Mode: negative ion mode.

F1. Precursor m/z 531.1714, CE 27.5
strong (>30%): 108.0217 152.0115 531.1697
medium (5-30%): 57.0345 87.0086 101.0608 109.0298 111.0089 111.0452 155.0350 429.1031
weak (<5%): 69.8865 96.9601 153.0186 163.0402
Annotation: C23H31O14-; most likely C23H32O14 as [M-H]-. No structure assigned. Likely class: Organooxygen compounds. Estimated probability 0.94.

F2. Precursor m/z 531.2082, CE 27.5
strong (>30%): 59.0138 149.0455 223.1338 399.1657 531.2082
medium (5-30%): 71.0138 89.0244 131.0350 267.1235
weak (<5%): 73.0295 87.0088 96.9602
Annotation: The ion is C24H35O13-. Estimated probability 0.99.

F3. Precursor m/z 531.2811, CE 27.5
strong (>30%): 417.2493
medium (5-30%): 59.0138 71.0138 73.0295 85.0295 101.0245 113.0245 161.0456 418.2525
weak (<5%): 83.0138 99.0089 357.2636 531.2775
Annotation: The ion is C26H43O11-. Likely class: Prenol lipids. Estimated probability 0.99.

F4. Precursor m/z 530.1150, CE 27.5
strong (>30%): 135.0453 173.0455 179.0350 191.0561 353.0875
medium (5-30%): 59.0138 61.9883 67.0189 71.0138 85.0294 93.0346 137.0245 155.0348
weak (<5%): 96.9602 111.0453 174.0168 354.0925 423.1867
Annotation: Formula only (level 4): ion C21H24NO15-; adduct uncertain.

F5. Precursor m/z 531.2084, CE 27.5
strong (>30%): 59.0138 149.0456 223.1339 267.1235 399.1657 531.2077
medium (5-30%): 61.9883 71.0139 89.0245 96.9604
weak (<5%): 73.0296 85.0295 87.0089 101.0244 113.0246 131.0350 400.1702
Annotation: The ion is C24H35O13-. Estimated probability 0.99.

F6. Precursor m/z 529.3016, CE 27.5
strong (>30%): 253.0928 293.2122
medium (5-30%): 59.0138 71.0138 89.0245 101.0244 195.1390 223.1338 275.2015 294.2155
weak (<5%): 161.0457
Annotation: The ion is C27H45O10-. Likely class: Fatty Acyls. Estimated probability 1.00.

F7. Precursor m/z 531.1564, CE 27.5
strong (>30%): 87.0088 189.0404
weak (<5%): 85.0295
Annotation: C19H31O17-; most likely C19H32O17 as [M-H]-. No structure assigned. Likely class: Organooxygen compounds. Estimated probability 0.92.

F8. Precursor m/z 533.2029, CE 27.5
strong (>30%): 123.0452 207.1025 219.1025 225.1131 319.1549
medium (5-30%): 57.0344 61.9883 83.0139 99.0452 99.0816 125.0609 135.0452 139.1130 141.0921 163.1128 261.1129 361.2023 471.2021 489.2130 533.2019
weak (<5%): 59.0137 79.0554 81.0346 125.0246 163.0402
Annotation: The ion is C27H33O11-. Estimated probability 0.95.

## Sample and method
Source given for the study: Biancaea decapetala
Acquired on: Q Exactive
Project: Reference metabolome of Biancaea decapetala, several tissues, redundant spectra removed
